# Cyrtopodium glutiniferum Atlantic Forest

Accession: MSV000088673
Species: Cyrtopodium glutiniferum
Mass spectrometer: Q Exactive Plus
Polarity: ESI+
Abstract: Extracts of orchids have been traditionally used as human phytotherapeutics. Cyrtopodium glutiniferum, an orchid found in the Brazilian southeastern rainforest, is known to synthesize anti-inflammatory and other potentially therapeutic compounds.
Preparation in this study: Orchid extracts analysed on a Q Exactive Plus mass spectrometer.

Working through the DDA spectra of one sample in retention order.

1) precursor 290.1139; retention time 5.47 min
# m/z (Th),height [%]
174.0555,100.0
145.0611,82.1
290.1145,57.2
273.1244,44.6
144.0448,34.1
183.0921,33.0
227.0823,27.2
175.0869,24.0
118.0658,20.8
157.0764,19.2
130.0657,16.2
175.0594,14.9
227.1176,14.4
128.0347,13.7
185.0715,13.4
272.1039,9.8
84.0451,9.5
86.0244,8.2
C14H16N3O4+; most likely C14H15N3O4 as [M+H]+. No structure assigned.
Annotated peaks: 290.1145 = C14H16N3O4+ precursor; 272.1039 = C14H14N3O3+ (H2O lost); 227.0823 = C13H11N2O2+ (CH5NO2 lost); 185.0715 = C11H9N2O+ (C3H7NO3 lost); 183.0921 = C12H11N2+ (C2H5NO4 lost); 175.0869 = C10H11N2O+ (C4H5NO3 lost); 174.0555 = C10H8NO2+ (C4H8N2O2 lost); 157.0764 = C10H9N2+ (C4H7NO4 lost); 145.0611 = C5H9N2O3+ (C9H7NO lost); 144.0448 = C9H6NO+ (C5H10N2O3 lost); 130.0657 = C9H8N+ (C5H8N2O4 lost); 128.0347 = C5H6NO3+ (C9H10N2O lost); 118.0658 = C8H8N+ (C6H8N2O4 lost); 86.0244 = C3H4NO2+; 84.0451 = C4H6NO+

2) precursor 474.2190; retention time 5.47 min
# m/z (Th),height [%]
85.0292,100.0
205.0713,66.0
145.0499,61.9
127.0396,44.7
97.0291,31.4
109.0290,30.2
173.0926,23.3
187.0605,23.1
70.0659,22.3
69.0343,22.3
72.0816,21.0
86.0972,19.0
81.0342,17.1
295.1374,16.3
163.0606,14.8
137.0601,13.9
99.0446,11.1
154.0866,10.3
The ion is C18H36NO13+.
Annotated peaks: 205.0713 = C8H13O6+; 187.0605 = C8H11O5+; 163.0606 = C6H11O5+; 154.0866 = C8H12NO2+; 145.0499 = C6H9O4+; 137.0601 = C8H9O2+; 127.0396 = C6H7O3+; 109.0290 = C6H5O2+; 99.0446 = C5H7O2+; 97.0291 = C5H5O2+; 85.0292 = C4H5O2+; 81.0342 = C5H5O+; 69.0343 = C4H5O+

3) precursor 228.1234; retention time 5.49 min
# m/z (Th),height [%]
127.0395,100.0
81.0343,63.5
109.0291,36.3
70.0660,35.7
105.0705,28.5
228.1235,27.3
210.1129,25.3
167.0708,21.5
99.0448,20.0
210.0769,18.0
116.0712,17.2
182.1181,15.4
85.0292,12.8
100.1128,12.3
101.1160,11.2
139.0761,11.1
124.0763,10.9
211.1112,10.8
C11H18NO4+; most likely C11H17NO4 as [M+H]+. No structure assigned.
Annotated peaks: 228.1235 = C11H18NO4+ precursor; 210.1129 = C11H16NO3+ (H2O lost); 182.1181 = C10H16NO2+ (CH2O2 lost); 167.0708 = C9H11O3+ (C2H7NO lost); 139.0761 = C8H11O2+ (C3H7NO2 lost); 127.0395 = C6H7O3+ (C5H11NO lost); 124.0763 = C7H10NO+ (C4H8O3 lost); 116.0712 = C5H10NO2+ (C6H8O2 lost); 109.0291 = C6H5O2+ (C5H13NO2 lost); 105.0705 = C8H9+ (C3H9NO4 lost); 100.1128 = C6H14N+ (C5H4O4 lost); 99.0448 = C5H7O2+ (C6H11NO2 lost); 85.0292 = C4H5O2+ (C7H13NO2 lost); 81.0343 = C5H5O+ (C6H13NO3 lost); 70.0660 = C4H8N+ (C7H10O4 lost)

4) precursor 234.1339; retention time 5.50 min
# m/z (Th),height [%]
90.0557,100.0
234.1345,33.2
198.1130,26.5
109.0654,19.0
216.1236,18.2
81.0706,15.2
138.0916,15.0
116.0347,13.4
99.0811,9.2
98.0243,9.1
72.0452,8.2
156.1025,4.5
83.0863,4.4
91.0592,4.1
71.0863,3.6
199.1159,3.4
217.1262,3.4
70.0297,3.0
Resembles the [M+H]+ spectrum of pantothenic acid (CC(C)(CO)C(O)C(=O)NCCC(=O)O, m/z 220.1179); the precursor differs by +CH2. Likely C10H19NO5, observed as [M+H]+. Probably one more CH2 (methylated form or homolog); the site is not known. The formula is firmer than the structure.
Annotated peaks: 234.1345 = C10H20NO5+ precursor; 216.1236 = C10H18NO4+ (H2O lost); 198.1130 = C10H16NO3+ (2 H2O lost); 156.1025 = C8H14NO2+ (C2H6O3 lost); 138.0916 = C8H12NO+ (C2H8O4 lost); 116.0347 = C4H6NO3+ (C6H14O2 lost); 109.0654 = C7H9O+ (C3H11NO4 lost); 99.0811 = C6H11O+ (C4H9NO4 lost); 98.0243 = C4H4NO2+ (C6H16O3 lost); 90.0557 = C3H8NO2+ (C7H12O3 lost); 83.0863 = C6H11+ (C4H9NO5 lost); 81.0706 = C6H9+ (C4H11NO5 lost); 72.0452 = C3H6NO+ (C7H14O4 lost); 71.0863 = C5H11+ (C5H9NO5 lost); 70.0297 = C3H4NO+ (C7H16O4 lost)

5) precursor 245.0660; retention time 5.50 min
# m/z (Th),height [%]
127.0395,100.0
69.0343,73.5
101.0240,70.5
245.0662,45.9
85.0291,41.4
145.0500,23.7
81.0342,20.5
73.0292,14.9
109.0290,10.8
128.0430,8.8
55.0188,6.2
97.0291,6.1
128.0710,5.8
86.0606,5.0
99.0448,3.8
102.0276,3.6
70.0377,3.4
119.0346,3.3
The ion is C10H13O7+.
Annotated peaks: 245.0662 = C10H13O7+ precursor; 145.0500 = C6H9O4+ (C4H4O3 lost); 127.0395 = C6H7O3+ (C4H6O4 lost); 109.0290 = C6H5O2+ (C4H8O5 lost); 101.0240 = C4H5O3+ (C6H8O4 lost); 97.0291 = C5H5O2+ (C5H8O5 lost); 85.0291 = C4H5O2+ (C6H8O5 lost); 81.0342 = C5H5O+ (C5H8O6 lost); 73.0292 = C3H5O2+ (C7H8O5 lost); 69.0343 = C4H5O+ (C6H8O6 lost); 55.0188 = C3H3O+ (C7H10O6 lost)
Structure candidates for C10H16O9 [M+H-2H2O]+, most likely first: O=C(O)CCC(=O)OCC1OC(O)C(O)C(O)C1O 0.16; other 0.84

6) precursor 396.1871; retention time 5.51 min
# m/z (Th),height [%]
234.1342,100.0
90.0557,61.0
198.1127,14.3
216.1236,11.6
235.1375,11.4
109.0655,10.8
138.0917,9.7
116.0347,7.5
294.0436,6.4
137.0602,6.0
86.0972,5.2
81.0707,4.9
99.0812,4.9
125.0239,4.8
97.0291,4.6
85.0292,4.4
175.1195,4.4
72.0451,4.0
C16H30NO10+; most likely C16H29NO10 as [M+H]+. No structure assigned. Class: Fatty Acyls.
Annotated peaks: 234.1342 = C10H20NO5+ (C6H10O5 lost); 216.1236 = C10H18NO4+ (C6H12O6 lost); 198.1127 = C10H16NO3+ (C6H14O7 lost); 138.0917 = C8H12NO+; 137.0602 = C8H9O2+; 125.0239 = C6H5O3+; 116.0347 = C4H6NO3+; 109.0655 = C7H9O+; 99.0812 = C6H11O+; 97.0291 = C5H5O2+; 90.0557 = C3H8NO2+; 86.0972 = C5H12N+; 85.0292 = C4H5O2+; 81.0707 = C6H9+

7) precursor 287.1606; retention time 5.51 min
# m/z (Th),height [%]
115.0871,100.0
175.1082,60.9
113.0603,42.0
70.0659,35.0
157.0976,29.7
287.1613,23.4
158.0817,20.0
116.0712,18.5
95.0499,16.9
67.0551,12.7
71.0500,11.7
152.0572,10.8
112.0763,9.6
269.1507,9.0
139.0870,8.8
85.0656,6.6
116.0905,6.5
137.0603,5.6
C13H23N2O5+; most likely C13H22N2O5 as [M+H]+. No structure assigned.
Annotated peaks: 287.1613 = C13H23N2O5+ precursor; 269.1507 = C13H21N2O4+ (H2O lost); 175.1082 = C7H15N2O3+ (C6H8O2 lost); 158.0817 = C7H12NO3+ (C6H11NO2 lost); 157.0976 = C7H13N2O2+ (C6H10O3 lost); 139.0870 = C7H11N2O+ (C6H12O4 lost); 137.0603 = C8H9O2+ (C5H14N2O3 lost); 116.0712 = C5H10NO2+ (C8H13NO3 lost); 115.0871 = C5H11N2O+ (C8H12O4 lost); 113.0603 = C6H9O2+ (C7H14N2O3 lost); 112.0763 = C6H10NO+ (C7H13NO4 lost); 95.0499 = C6H7O+ (C7H16N2O4 lost); 85.0656 = C5H9O+; 71.0500 = C4H7O+; 70.0659 = C4H8N+; 67.0551 = C5H7+
Structure candidates for C13H22N2O5 [M+H]+, most likely first: CC(=O)NC(CCCNC(=O)C=C(C)CCO)C(=O)O (in silico) 0.16; CC(=O)CCCC(=O)NCCCC(NC(C)=O)C(=O)O (in silico) 0.03; other 0.81

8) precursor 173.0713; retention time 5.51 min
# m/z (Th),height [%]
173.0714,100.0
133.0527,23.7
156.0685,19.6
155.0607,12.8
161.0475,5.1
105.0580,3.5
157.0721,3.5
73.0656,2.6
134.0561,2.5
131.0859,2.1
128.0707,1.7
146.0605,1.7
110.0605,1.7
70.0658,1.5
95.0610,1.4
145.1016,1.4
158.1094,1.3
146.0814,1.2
The ion is C10H9N2O+.
Annotated peaks: 173.0714 = C10H9N2O+ precursor; 156.0685 = C10H8N2+•; 155.0607 = C10H7N2+ (H2O lost); 146.0605 = C9H8NO+ (HCN lost); 133.0527 = C8H7NO+•; 105.0580 = C7H7N+•

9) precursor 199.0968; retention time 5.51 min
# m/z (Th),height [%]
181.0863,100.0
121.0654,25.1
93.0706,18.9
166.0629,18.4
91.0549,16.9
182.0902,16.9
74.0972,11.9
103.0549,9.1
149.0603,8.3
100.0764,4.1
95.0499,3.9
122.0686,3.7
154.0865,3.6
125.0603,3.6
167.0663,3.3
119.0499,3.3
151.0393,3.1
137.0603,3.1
C10H15O4+; most likely C10H14O4 as [M+H]+. No structure assigned. Class: Phenols.
Annotated peaks: 181.0863 = C10H13O3+ (H2O lost); 166.0629 = C9H10O3+•; 149.0603 = C9H9O2+ (CH6O2 lost); 121.0654 = C8H9O+ (C2H6O3 lost); 103.0549 = C8H7+ (C2H8O4 lost); 93.0706 = C7H9+ (C3H6O4 lost); 91.0549 = C7H7+ (C3H8O4 lost)

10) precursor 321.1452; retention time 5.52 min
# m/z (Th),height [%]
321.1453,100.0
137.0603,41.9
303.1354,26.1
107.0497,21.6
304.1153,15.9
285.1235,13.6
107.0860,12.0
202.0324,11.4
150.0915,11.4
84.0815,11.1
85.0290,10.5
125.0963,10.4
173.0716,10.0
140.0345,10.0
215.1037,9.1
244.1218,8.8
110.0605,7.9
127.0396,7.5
The ion is C16H21N2O5+.
Annotated peaks: 321.1453 = C16H21N2O5+ precursor; 303.1354 = C16H19N2O4+ (H2O lost); 244.1218 = C14H16N2O2+•; 215.1037 = C9H15N2O4+ (C7H6O lost); 173.0716 = C10H9N2O+ (C6H12O4 lost); 150.0915 = C9H12NO+ (C7H9NO4 lost); 140.0345 = C6H6NO3+ (C10H15NO2 lost); 137.0603 = C8H9O2+ (C8H12N2O3 lost); 127.0396 = C6H7O3+ (C10H14N2O2 lost); 125.0963 = C8H13O+ (C8H8N2O4 lost); 110.0605 = C6H8NO+; 107.0860 = C8H11+; 107.0497 = C7H7O+; 85.0290 = C4H5O2+; 84.0815 = C5H10N+

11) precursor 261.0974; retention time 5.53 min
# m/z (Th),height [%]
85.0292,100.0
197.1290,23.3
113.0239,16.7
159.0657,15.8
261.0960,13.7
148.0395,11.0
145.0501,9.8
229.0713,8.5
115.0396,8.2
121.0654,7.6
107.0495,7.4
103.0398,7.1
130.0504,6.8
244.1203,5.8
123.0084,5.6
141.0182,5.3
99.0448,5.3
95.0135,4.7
The ion is C11H17O7+.
Annotated peaks: 261.0960 = C11H17O7+ precursor; 229.0713 = C10H13O6+ (CH4O lost); 159.0657 = C7H11O4+ (C4H6O3 lost); 145.0501 = C6H9O4+ (C5H8O3 lost); 141.0182 = C6H5O4+ (C5H12O3 lost); 121.0654 = C8H9O+ (C3H8O6 lost); 115.0396 = C5H7O3+ (C6H10O4 lost); 113.0239 = C5H5O3+ (C6H12O4 lost); 107.0495 = C7H7O+ (C4H10O6 lost); 103.0398 = C4H7O3+ (C7H10O4 lost); 99.0448 = C5H7O2+ (C6H10O5 lost); 95.0135 = C5H3O2+ (C6H14O5 lost); 85.0292 = C4H5O2+ (C7H12O5 lost)

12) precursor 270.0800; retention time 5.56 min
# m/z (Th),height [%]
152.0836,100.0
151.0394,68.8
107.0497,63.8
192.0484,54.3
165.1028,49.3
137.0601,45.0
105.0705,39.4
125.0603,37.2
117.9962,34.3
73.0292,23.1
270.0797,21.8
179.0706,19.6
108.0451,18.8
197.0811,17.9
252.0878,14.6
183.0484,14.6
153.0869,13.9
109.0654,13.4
C12H16NO4S+; most likely C12H15NO4S as [M+H]+. No structure assigned.
Annotated peaks: 270.0797 = C12H16NO4S+ precursor; 197.0811 = C10H13O4+ (C2H3NS lost); 192.0484 = C10H10NOS+ (C2H6O3 lost); 183.0484 = C9H11O2S+ (C3H5NO2 lost); 179.0706 = C10H11O3+ (C2H5NOS lost); 152.0836 = C9H12O2+•; 151.0394 = C8H7O3+ (C4H9NOS lost); 137.0601 = C8H9O2+ (C4H7NO2S lost); 125.0603 = C7H9O2+ (C5H7NO2S lost); 117.9962 = C3H4NO2S+ (C9H12O2 lost); 109.0654 = C7H9O+ (C5H7NO3S lost); 108.0451 = C6H6NO+ (C6H10O3S lost); 107.0497 = C7H7O+ (C5H9NO3S lost); 105.0705 = C8H9+ (C4H7NO4S lost); 73.0292 = C3H5O2+ (C9H11NO2S lost)

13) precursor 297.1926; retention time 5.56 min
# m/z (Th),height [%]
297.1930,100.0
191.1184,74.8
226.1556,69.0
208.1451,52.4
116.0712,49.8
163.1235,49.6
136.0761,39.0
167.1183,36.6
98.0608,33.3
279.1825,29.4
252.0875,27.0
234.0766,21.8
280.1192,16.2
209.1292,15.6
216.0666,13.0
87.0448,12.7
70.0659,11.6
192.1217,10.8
C14H25N4O3+; most likely C14H24N4O3 as [M+H]+. No structure assigned.
Annotated peaks: 297.1930 = C14H25N4O3+ precursor; 279.1825 = C14H23N4O2+ (H2O lost); 226.1556 = C11H20N3O2+ (C3H5NO lost); 209.1292 = C11H17N2O2+ (C3H8N2O lost); 208.1451 = C11H18N3O+ (C3H7NO2 lost); 191.1184 = C11H15N2O+ (C3H10N2O2 lost); 167.1183 = C9H15N2O+ (C5H10N2O2 lost); 163.1235 = C10H15N2+ (C4H10N2O3 lost); 136.0761 = C8H10NO+ (C6H15N3O2 lost); 116.0712 = C5H10NO2+ (C9H15N3O lost); 98.0608 = C5H8NO+ (C9H17N3O2 lost); 87.0448 = C4H7O2+; 70.0659 = C4H8N+

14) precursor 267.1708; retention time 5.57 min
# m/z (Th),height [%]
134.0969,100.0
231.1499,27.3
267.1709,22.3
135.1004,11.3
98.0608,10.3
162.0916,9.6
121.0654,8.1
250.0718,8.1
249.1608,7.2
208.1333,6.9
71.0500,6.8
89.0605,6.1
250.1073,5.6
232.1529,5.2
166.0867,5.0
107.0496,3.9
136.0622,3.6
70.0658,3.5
C14H23N2O3+; most likely C14H22N2O3 as [M+H]+. No structure assigned.
Annotated peaks: 267.1709 = C14H23N2O3+ precursor; 249.1608 = C14H21N2O2+ (H2O lost); 231.1499 = C14H19N2O+ (2 H2O lost); 208.1333 = C12H18NO2+ (C2H5NO lost); 166.0867 = C9H12NO2+ (C5H11NO lost); 162.0916 = C10H12NO+ (C4H11NO2 lost); 134.0969 = C9H12N+ (C5H11NO3 lost); 121.0654 = C8H9O+ (C6H14N2O2 lost); 98.0608 = C5H8NO+ (C9H15NO2 lost); 71.0500 = C4H7O+ (C10H16N2O2 lost)

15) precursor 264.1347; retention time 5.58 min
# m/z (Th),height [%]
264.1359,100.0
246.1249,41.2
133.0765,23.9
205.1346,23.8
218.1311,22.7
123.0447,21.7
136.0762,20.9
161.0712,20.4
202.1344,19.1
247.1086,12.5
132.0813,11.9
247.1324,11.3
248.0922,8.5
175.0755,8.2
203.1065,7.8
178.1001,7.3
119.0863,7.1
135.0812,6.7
C13H18N3O3+; most likely C13H17N3O3 as [M+H]+. No structure assigned.
Annotated peaks: 264.1359 = C13H18N3O3+ precursor; 247.1324 = C13H17N3O2+•; 247.1086 = C13H15N2O3+ (NH3 lost); 246.1249 = C13H16N3O2+ (H2O lost); 205.1346 = C12H17N2O+ (CHNO2 lost); 203.1065 = C11H13N3O+•; 202.1344 = C12H16N3+ (CH2O3 lost); 178.1001 = C11H14O2+•; 175.0755 = C11H11O2+ (C2H7N3O lost); 161.0712 = C9H9N2O+ (C4H9NO2 lost); 136.0762 = C8H10NO+ (C5H8N2O2 lost); 133.0765 = C8H9N2+ (C5H9NO3 lost); 132.0813 = C9H10N+ (C4H8N2O3 lost); 123.0447 = C7H7O2+ (C6H11N3O lost); 119.0863 = C9H11+ (C4H7N3O3 lost)

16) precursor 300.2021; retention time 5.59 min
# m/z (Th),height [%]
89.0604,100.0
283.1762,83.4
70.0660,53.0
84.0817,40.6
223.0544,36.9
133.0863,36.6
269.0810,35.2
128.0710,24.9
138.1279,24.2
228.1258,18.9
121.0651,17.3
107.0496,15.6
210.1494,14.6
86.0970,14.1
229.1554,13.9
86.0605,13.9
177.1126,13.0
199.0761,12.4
The ion is C12H30NO7+. This ion alone may not settle the call.
Annotated peaks: 283.1762 = C12H27O7+ (NH3 lost); 210.1494 = C12H20NO2+ (H10O5 lost); 133.0863 = C6H13O3+ (C6H17NO4 lost); 121.0651 = C8H9O+ (C4H21NO6 lost); 107.0496 = C7H7O+ (C5H23NO6 lost); 89.0604 = C4H9O2+

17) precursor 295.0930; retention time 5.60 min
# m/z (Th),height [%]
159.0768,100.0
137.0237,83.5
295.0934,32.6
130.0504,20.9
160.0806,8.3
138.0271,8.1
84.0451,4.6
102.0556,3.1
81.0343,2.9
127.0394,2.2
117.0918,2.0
Best ion formula, uncertain: C13H15N2O6+.
Annotated peaks: 295.0934 = C13H15N2O6+ precursor; 159.0768 = C6H11N2O3+ (C7H4O3 lost); 137.0237 = C7H5O3+ (C6H10N2O3 lost); 130.0504 = C5H8NO3+ (C8H7NO3 lost); 84.0451 = C4H6NO+

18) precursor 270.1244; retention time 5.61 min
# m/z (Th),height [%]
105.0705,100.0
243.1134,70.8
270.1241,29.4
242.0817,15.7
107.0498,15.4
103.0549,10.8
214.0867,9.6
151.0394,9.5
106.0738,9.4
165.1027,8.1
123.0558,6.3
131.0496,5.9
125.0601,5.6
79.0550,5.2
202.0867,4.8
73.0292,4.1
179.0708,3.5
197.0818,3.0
The ion is C15H16N3O2+.
Annotated peaks: 270.1241 = C15H16N3O2+ precursor; 243.1134 = C14H15N2O2+ (HCN lost); 214.0867 = C13H12NO2+ (C2H4N2 lost); 202.0867 = C12H12NO2+ (C3H4N2 lost); 165.1027 = C9H13N2O+ (C6H3NO lost); 131.0496 = C9H7O+ (C6H9N3O lost); 125.0601 = C7H9O2+ (C8H7N3 lost); 123.0558 = C6H7N2O+ (C9H9NO lost); 107.0498 = C7H7O+ (C8H9N3O lost); 105.0705 = C8H9+ (C7H7N3O2 lost); 103.0549 = C8H7+ (C7H9N3O2 lost); 79.0550 = C6H7+ (C9H9N3O2 lost); 73.0292 = C3H5O2+ (C12H11N3 lost)

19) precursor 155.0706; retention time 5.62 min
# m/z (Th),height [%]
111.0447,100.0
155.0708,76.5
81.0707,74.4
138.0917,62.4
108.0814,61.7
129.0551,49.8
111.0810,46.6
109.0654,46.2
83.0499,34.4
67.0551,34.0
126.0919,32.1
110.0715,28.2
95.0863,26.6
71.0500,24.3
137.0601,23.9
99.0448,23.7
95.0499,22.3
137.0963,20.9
The ion is C8H11O3+.
Annotated peaks: 155.0708 = C8H11O3+ precursor; 137.0601 = C8H9O2+ (H2O lost); 129.0551 = C6H9O3+ (C2H2 lost); 111.0810 = C7H11O+ (CO2 lost); 111.0447 = C6H7O2+ (C2H4O lost); 109.0654 = C7H9O+ (CH2O2 lost); 99.0448 = C5H7O2+ (C3H4O lost); 95.0499 = C6H7O+ (C2H4O2 lost); 83.0499 = C5H7O+ (C3H4O2 lost); 81.0707 = C6H9+ (C2H2O3 lost); 71.0500 = C4H7O+ (C4H4O2 lost); 67.0551 = C5H7+ (C3H4O3 lost)

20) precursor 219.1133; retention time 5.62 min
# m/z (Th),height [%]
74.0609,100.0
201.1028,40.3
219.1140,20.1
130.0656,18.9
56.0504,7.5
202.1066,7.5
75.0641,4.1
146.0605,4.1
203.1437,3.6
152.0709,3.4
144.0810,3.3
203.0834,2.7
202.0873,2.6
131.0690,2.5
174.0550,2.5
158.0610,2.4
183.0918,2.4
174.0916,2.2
C12H15N2O2+; most likely C12H14N2O2 as [M+H]+. No structure assigned.
Annotated peaks: 219.1140 = C12H15N2O2+ precursor; 201.1028 = C12H13N2O+ (H2O lost); 146.0605 = C9H8NO+ (C3H7NO lost); 130.0656 = C9H8N+ (C3H7NO2 lost); 74.0609 = C3H8NO+ (C9H7NO lost); 56.0504 = C3H6N+ (C9H9NO2 lost)
Structure candidates for C12H14N2O2 [M+H]+, most likely first: 2-(2-hydroxyethylamino)-1-(1H-indol-3-yl)ethanone, O=C(CNCCO)c1c[nH]c2ccccc12 0.37; other 0.63

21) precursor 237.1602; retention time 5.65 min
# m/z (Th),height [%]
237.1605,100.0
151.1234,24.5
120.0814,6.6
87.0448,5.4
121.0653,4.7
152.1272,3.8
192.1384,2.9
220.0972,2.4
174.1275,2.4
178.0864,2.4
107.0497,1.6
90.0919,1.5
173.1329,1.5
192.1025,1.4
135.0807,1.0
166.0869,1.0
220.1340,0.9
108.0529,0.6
The ion is C13H21N2O2+.
Annotated peaks: 237.1605 = C13H21N2O2+ precursor; 192.1384 = C12H18NO+ (CH3NO lost); 192.1025 = C11H14NO2+ (C2H7N lost); 178.0864 = C10H12NO2+ (C3H9N lost); 166.0869 = C9H12NO2+ (C4H9N lost); 151.1234 = C9H15N2+ (C4H6O2 lost); 135.0807 = C9H11O+ (C4H10N2O lost); 121.0653 = C8H9O+ (C5H12N2O lost); 120.0814 = C8H10N+ (C5H11NO2 lost); 107.0497 = C7H7O+ (C6H14N2O lost); 90.0919 = C4H12NO+ (C9H9NO lost); 87.0448 = C4H7O2+ (C9H14N2 lost)

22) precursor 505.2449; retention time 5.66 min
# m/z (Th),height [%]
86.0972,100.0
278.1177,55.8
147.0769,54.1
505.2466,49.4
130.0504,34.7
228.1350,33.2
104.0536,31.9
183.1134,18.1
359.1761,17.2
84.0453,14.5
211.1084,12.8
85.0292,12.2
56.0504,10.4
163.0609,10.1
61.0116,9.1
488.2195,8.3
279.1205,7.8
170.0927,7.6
C20H37N6O7S+; most likely C20H36N6O7S as [M+H]+. No structure assigned. Class: Polypeptides.
Annotated peaks: 505.2466 = C20H37N6O7S+ precursor; 488.2195 = C20H34N5O7S+ (NH3 lost); 359.1761 = C15H27N4O4S+ (C5H10N2O3 lost); 278.1177 = C10H20N3O4S+; 228.1350 = C10H18N3O3+; 211.1084 = C10H15N2O3+; 183.1134 = C9H15N2O2+; 170.0927 = C7H12N3O2+; 163.0609 = C6H11O5+; 147.0769 = C5H11N2O3+; 130.0504 = C5H8NO3+; 104.0536 = C4H10NS+; 86.0972 = C5H12N+; 85.0292 = C4H5O2+; 84.0453 = C4H6NO+; 61.0116 = C2H5S+; 56.0504 = C3H6N+
Structure candidates for C20H36N6O7S [M+H]+, most likely first: CSCCC(NC(=O)C(CC(N)=O)NC(=O)C(N)CC(C)C)C(=O)NC(CCC(N)=O)C(=O)O (in silico) 0.16; other 0.84

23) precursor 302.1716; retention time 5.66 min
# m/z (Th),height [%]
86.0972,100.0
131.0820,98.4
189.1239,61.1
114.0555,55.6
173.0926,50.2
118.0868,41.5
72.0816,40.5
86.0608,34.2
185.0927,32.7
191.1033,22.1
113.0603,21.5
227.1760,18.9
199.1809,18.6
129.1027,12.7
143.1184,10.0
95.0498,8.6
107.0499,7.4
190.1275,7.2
C13H24N3O5+; most likely C13H23N3O5 as [M+H]+. No structure assigned.
Annotated peaks: 227.1760 = C12H23N2O2+ (CHNO3 lost); 199.1809 = C11H23N2O+ (C2HNO4 lost); 191.1033 = C7H15N2O4+ (C6H9NO lost); 189.1239 = C8H17N2O3+ (C5H7NO2 lost); 185.0927 = C8H13N2O3+ (C5H11NO2 lost); 173.0926 = C7H13N2O3+ (C6H11NO2 lost); 143.1184 = C7H15N2O+ (C6H9NO4 lost); 131.0820 = C5H11N2O2+ (C8H13NO3 lost); 129.1027 = C6H13N2O+ (C7H11NO4 lost); 118.0868 = C5H12NO2+ (C8H12N2O3 lost); 114.0555 = C5H8NO2+ (C8H16N2O3 lost); 113.0603 = C6H9O2+ (C7H15N3O3 lost); 107.0499 = C7H7O+ (C6H17N3O4 lost); 95.0498 = C6H7O+; 86.0972 = C5H12N+; 86.0608 = C4H8NO+; 72.0816 = C4H10N+

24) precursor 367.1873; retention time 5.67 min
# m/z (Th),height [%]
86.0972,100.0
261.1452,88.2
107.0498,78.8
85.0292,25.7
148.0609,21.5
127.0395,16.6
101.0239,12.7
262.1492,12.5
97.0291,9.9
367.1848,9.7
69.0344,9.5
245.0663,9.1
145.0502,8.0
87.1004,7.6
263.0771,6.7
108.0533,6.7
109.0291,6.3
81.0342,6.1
C18H27N2O6+; most likely C18H26N2O6 as [M+H]+. No structure assigned.
Annotated peaks: 367.1848 = C18H27N2O6+ precursor; 261.1452 = C11H21N2O5+ (C7H6O lost); 148.0609 = C5H10NO4+; 145.0502 = C6H9O4+; 127.0395 = C6H7O3+; 109.0291 = C6H5O2+; 107.0498 = C7H7O+; 101.0239 = C4H5O3+; 97.0291 = C5H5O2+; 86.0972 = C5H12N+; 85.0292 = C4H5O2+; 81.0342 = C5H5O+; 69.0344 = C4H5O+

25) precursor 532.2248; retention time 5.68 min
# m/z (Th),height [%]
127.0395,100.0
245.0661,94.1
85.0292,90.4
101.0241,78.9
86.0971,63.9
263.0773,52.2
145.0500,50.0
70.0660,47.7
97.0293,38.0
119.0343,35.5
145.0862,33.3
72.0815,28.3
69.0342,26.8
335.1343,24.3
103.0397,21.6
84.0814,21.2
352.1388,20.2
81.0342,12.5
The ion is C20H38NO15+.
Annotated peaks: 335.1343 = C14H23O9+ (C6H15NO6 lost); 263.0773 = C10H15O8+; 245.0661 = C10H13O7+; 145.0862 = C7H13O3+; 145.0500 = C6H9O4+; 127.0395 = C6H7O3+; 119.0343 = C4H7O4+; 103.0397 = C4H7O3+; 101.0241 = C4H5O3+; 97.0293 = C5H5O2+; 85.0292 = C4H5O2+; 81.0342 = C5H5O+; 69.0342 = C4H5O+

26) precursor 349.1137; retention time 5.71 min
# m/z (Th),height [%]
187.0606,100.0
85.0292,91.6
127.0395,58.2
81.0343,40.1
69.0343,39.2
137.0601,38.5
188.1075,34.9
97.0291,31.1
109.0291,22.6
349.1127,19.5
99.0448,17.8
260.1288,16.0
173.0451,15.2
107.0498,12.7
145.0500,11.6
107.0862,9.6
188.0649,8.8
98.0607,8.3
The ion is C14H21O10+.
Annotated peaks: 349.1127 = C14H21O10+ precursor; 187.0606 = C8H11O5+ (C6H10O5 lost); 173.0451 = C7H9O5+ (C7H12O5 lost); 145.0500 = C6H9O4+; 137.0601 = C8H9O2+; 127.0395 = C6H7O3+; 109.0291 = C6H5O2+; 107.0862 = C8H11+; 107.0498 = C7H7O+; 99.0448 = C5H7O2+; 97.0291 = C5H5O2+; 85.0292 = C4H5O2+; 81.0343 = C5H5O+; 69.0343 = C4H5O+

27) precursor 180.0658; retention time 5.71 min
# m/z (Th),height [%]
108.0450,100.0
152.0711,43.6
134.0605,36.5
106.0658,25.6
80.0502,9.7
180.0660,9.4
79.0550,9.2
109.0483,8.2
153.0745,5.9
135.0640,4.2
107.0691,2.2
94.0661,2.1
The ion is C9H10NO3+.
Annotated peaks: 180.0660 = C9H10NO3+ precursor; 152.0711 = C8H10NO2+ (CO lost); 134.0605 = C8H8NO+ (CH2O2 lost); 108.0450 = C6H6NO+ (C3H4O2 lost); 106.0658 = C7H8N+ (C2H2O3 lost); 80.0502 = C5H6N+ (C4H4O3 lost); 79.0550 = C6H7+ (C3H3NO3 lost)

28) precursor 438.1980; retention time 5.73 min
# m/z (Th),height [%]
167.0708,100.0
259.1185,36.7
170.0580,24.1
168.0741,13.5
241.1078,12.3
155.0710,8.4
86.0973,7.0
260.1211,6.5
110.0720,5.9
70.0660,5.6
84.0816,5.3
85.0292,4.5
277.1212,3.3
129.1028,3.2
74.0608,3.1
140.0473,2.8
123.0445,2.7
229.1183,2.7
C18H32NO11+; most likely C18H28O11 as [M+NH4]+. No structure assigned.
Annotated peaks: 259.1185 = C12H19O6+ (C6H13NO5 lost); 241.1078 = C12H17O5+ (C6H15NO6 lost); 170.0580 = C8H10O4+•; 167.0708 = C9H11O3+; 155.0710 = C8H11O3+; 85.0292 = C4H5O2+
Structure candidates for C18H28O11 [M+NH4]+, most likely first: COc1cc(CO)cc(OC)c1OC(CO)COC1OC(CO)C(O)C(O)C1O (in silico) 0.12; other 0.88

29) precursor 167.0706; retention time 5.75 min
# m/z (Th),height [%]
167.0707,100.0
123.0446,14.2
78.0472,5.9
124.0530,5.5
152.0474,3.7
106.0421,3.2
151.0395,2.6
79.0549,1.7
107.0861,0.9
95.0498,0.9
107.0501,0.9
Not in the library, but it fragments like 4-Allylpyrocatechol (C=CCc1ccc(O)c(O)c1) offset by +15.9949 = +O. Ion C9H11O3+, neutral C9H10O3. Suggests an extra oxygen (hydroxylated or oxidized form). The scaffold is a hypothesis. Co-elutes with 28, which gives this ion as a fragment: possibly formed in the source.
Annotated peaks: 167.0707 = C9H11O3+ precursor; 152.0474 = C8H8O3+•; 151.0395 = C8H7O3+ (CH4 lost); 124.0530 = C7H8O2+•; 123.0446 = C7H7O2+ (C2H4O lost); 107.0501 = C7H7O+ (C2H4O2 lost); 106.0421 = C7H6O+•; 95.0498 = C6H7O+ (C3H4O2 lost); 79.0549 = C6H7+ (C3H4O3 lost)
